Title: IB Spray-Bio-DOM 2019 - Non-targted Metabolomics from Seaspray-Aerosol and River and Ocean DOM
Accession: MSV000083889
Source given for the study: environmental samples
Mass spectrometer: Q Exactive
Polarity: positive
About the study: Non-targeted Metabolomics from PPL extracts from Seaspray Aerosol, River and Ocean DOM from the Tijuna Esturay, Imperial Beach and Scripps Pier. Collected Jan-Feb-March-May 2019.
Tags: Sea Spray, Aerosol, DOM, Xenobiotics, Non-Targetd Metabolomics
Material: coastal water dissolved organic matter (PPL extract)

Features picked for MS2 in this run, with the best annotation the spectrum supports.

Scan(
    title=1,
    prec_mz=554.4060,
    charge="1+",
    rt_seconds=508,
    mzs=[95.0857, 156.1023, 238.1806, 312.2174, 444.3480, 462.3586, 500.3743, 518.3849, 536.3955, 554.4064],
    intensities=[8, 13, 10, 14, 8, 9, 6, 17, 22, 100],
    ann=["C7H11+", "C8H14NO2+", "C14H24NO2+", "C17H30NO4+", "C28H46NO3+", "C28H48NO4+ (loss of C3H8O3)", "C31H50NO4+ (loss of 3 H2O)", "C31H52NO5+ (loss of 2 H2O)", "C31H54NO6+ (loss of H2O)", "precursor"]
)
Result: The ion is C31H56NO7+. Confidence 0.91.

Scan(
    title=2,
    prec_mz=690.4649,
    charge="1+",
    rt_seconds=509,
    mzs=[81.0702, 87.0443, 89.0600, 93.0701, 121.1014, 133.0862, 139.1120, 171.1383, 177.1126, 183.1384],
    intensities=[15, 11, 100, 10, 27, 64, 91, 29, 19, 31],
    ann=["C6H9+", "C4H7O2+", "C4H9O2+", "C7H9+", "C9H13+", "C6H13O3+", "C9H15O+", "C10H19O2+", "C8H17O4+", "C11H19O2+"]
)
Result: Likely formula C32H64O14 ([M+NH4]+, ion C32H68NO14+). Class: Fatty Acyls. Confidence 1.00.

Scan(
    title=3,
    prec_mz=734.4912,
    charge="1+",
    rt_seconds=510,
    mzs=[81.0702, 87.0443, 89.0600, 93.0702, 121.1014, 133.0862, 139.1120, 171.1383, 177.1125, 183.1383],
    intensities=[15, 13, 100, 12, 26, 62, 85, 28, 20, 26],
    ann=["C6H9+", "C4H7O2+", "C4H9O2+", "C7H9+", "C9H13+", "C6H13O3+", "C9H15O+", "C10H19O2+", "C8H17O4+", "C11H19O2+"]
)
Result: Likely formula C34H68O15 ([M+NH4]+, ion C34H72NO15+). Class: Fatty Acyls. Confidence 0.99.

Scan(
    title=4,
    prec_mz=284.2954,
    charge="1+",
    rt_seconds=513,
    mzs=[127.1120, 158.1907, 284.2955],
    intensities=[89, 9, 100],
    ann=["C8H15O+", "C10H24N+", "precursor"]
)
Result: The ion is C18H38NO+. Confidence 0.99.

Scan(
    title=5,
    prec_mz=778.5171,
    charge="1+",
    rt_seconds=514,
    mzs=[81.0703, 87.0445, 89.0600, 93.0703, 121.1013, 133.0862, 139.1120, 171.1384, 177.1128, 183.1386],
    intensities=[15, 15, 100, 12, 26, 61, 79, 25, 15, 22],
    ann=["C6H9+", "C4H7O2+", "C4H9O2+", "C7H9+", "C9H13+", "C6H13O3+", "C9H15O+", "C10H19O2+", "C8H17O4+", "C11H19O2+"]
)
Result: Likely formula C36H72O16 ([M+NH4]+, ion C36H76NO16+). Confidence 0.97.

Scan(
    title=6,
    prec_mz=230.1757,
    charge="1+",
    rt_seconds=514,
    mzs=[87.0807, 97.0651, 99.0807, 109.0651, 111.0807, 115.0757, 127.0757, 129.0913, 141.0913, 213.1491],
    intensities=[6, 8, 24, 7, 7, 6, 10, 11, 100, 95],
    ann=["C5H11O+", "C6H9O+", "C6H11O+", "C7H9O+", "C7H11O+", "C6H11O2+", "C7H11O2+", "C7H13O2+", "C8H13O2+ (loss of C4H11NO)", "C12H21O3+ (loss of NH3)"]
)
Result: Likely formula C12H20O3 ([M+NH4]+, ion C12H24NO3+). Confidence 0.94.

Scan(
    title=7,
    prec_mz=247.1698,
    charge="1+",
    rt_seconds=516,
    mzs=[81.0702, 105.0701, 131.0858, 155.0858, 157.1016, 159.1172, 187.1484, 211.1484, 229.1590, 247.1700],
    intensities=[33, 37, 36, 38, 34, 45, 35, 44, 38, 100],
    ann=["C6H9+", "C8H9+", "C10H11+", "", "C12H13+ (loss of C4H10O2)", "C12H15+ (loss of C4H8O2)", "C14H19+ (loss of C2H4O2)", "C16H19+ (loss of 2 H2O)", "C16H21O+ (loss of H2O)", "precursor"]
)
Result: The ion is C16H23O2+. Confidence 0.99.

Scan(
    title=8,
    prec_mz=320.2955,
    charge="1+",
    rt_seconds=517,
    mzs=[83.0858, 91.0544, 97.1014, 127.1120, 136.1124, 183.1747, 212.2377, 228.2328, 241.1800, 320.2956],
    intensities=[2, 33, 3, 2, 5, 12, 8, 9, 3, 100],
    ann=["C6H11+", "C7H7+", "C7H13+", "C8H15O+", "C9H14N+", "C12H23O+", "C14H30N+", "C14H30NO+ (loss of C7H8)", "", "precursor"]
)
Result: The ion is C21H38NO+. Class: Benzene and substituted derivatives. Confidence 1.00.

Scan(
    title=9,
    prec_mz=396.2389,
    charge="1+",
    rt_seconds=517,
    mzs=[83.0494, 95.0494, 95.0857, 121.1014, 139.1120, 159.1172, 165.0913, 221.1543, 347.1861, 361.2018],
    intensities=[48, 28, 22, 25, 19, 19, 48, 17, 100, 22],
    ann=["C5H7O+", "C6H7O+", "C7H11+", "C9H13+", "C9H15O+", "C12H15+", "C10H13O2+", "C14H21O2+", "C20H27O5+ (loss of CH7NO)", "C21H29O5+ (loss of H2O + NH3)"]
)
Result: Likely formula C21H30O6 ([M+NH4]+, ion C21H34NO6+). Confidence 0.96.

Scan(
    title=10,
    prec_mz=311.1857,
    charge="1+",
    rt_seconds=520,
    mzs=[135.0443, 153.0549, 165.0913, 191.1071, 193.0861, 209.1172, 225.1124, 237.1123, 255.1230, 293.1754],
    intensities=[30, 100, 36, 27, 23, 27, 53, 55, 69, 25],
    ann=["C8H7O2+", "C8H9O3+", "C10H13O2+", "C12H15O2+", "C11H13O3+", "C12H17O3+", "C12H17O4+ (loss of C5H10O)", "C13H17O4+ (loss of C4H10O)", "C13H19O5+ (loss of C4H8)", "C17H25O4+ (loss of H2O)"]
)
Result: The ion is C17H27O5+. Confidence 0.99.

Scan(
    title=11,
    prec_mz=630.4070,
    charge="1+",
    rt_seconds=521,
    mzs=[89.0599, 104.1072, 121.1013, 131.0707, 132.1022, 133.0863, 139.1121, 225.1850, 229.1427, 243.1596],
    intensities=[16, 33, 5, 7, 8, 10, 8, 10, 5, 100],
    ann=["C4H9O2+", "", "C9H13+", "C6H11O3+", "", "C6H13O3+", "C9H15O+", "C14H25O2+", "", "C13H23O4+"]
)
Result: The ion is C29H60NO13+. Confidence 0.97.

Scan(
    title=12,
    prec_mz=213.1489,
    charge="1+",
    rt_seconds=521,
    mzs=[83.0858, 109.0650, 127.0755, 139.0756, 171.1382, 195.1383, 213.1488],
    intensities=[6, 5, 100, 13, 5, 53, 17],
    ann=["C6H11+", "C7H9O+", "C7H11O2+ (loss of C5H10O)", "C8H11O2+ (loss of C4H10O)", "C10H19O2+ (loss of C2H2O)", "C12H19O2+ (loss of H2O)", "precursor"]
)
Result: The ion is C12H21O3+. Confidence 1.00.

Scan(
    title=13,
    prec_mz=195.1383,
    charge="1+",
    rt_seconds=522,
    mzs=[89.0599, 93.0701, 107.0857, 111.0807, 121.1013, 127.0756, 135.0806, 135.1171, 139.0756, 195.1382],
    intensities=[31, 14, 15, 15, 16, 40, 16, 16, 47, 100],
    ann=["", "C7H9+", "C8H11+ (loss of C4H8O2)", "C7H11O+ (loss of C5H8O)", "C9H13+ (loss of C3H6O2)", "C7H11O2+ (loss of C5H8)", "C9H11O+ (loss of C3H8O)", "C10H15+ (loss of C2H4O2)", "C8H11O2+ (loss of C4H8)", "precursor"]
)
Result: The ion is C12H19O2+. Confidence 1.00.

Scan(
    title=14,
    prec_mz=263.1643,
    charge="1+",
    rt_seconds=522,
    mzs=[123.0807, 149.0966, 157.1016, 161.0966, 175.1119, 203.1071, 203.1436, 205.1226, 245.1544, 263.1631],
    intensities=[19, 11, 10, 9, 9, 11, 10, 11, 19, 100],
    ann=["C8H11O+", "C10H13O+", "C12H13+", "C11H13O+", "C12H15O+ (loss of C4H8O2)", "C13H15O2+ (loss of C3H8O)", "C14H19O+ (loss of C2H4O2)", "C13H17O2+ (loss of C3H6O)", "C16H21O2+ (loss of H2O)", "precursor"]
)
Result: The ion is C16H23O3+. Confidence 1.00.

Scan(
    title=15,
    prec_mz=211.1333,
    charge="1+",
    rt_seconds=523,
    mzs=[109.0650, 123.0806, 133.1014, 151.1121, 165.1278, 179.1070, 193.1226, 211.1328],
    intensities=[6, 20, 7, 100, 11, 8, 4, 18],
    ann=["C7H9O+", "C8H11O+ (loss of C4H8O2)", "C10H13+ (loss of C2H6O3)", "C10H15O+ (loss of C2H4O2)", "C11H17O+ (loss of CH2O2)", "C11H15O2+ (loss of CH4O)", "C12H17O2+ (loss of H2O)", "precursor"]
)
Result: Likely formula C12H18O3 ([M+H]+, ion C12H19O3+). Confidence 0.92.
Ranked candidates for C12H18O3 [M+H]+: Jasmonic acid, CCC=CCC1C(=O)CCC1CC(=O)O 0.21 | CCCc1oc(CCC(=O)O)c(C)c1C (in silico) 0.09 | none of these 0.70

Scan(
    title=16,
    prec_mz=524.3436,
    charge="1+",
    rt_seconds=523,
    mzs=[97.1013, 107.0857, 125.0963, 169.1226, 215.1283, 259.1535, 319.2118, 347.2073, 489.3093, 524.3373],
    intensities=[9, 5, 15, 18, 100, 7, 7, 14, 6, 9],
    ann=["C7H13+", "C8H11+", "C8H13O+", "C10H17O2+", "C11H19O4+", "C13H23O5+", "C16H31O6+", "C17H31O7+", "", ""]
)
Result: Likely formula C25H46O10 ([M+NH4]+, ion C25H50NO10+). Confidence 0.97.

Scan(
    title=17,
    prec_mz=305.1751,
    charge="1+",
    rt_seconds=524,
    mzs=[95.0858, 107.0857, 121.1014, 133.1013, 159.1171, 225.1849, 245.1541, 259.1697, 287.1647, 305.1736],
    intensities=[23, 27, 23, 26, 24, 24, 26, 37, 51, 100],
    ann=["C7H11+", "C8H11+", "C9H13+", "C10H13+", "C12H15+", "", "C16H21O2+ (loss of C2H4O2)", "C17H23O2+ (loss of CH2O2)", "C18H23O3+ (loss of H2O)", "precursor"]
)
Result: The ion is C18H25O4+. Confidence 0.99.
Ranked candidates for C18H24O4 [M+H]+: C=C1CCC(C2CC(=O)OC2=O)C(=O)CCC2C1CC2(C)C 0.44 | none of these 0.56

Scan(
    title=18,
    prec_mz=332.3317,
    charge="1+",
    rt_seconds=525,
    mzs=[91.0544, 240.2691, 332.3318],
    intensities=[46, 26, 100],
    ann=["C7H7+", "C16H34N+ (loss of C7H8)", "precursor"]
)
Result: [M]+ of C23H42N: Benzyl-dimethyl-tetradecylammonium, CCCCCCCCCCCCCC[N+](C)(C)Cc1ccccc1, or an isomer much like it. Class: Benzene and substituted derivatives. Confidence 0.94.
Ranked candidates for C23H42N [M]+: Benzyl-dimethyl-tetradecylammonium, CCCCCCCCCCCCCC[N+](C)(C)Cc1ccccc1 0.94 | none of these 0.06

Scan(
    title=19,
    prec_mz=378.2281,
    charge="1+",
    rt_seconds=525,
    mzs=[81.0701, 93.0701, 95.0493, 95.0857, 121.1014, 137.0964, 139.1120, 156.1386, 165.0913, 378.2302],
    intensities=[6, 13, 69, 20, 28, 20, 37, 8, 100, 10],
    ann=["C6H9+", "C7H9+", "C6H7O+", "C7H11+", "C9H13+", "C9H13O+", "C9H15O+", "C9H18NO+", "C10H13O2+", "precursor"]
)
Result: The ion is C21H32NO5+. Confidence 1.00.

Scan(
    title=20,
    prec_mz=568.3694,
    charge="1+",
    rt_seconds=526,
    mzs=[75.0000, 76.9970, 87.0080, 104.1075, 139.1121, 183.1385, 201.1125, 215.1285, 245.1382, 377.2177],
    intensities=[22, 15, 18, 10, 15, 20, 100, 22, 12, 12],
    ann=["", "", "C3H3O3+", "", "C9H15O+", "C11H19O2+", "C10H17O4+", "C11H19O4+", "C12H21O5+", "C18H33O8+"]
)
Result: Likely formula C27H50O11 ([M+NH4]+, ion C27H54NO11+). Confidence 0.94.
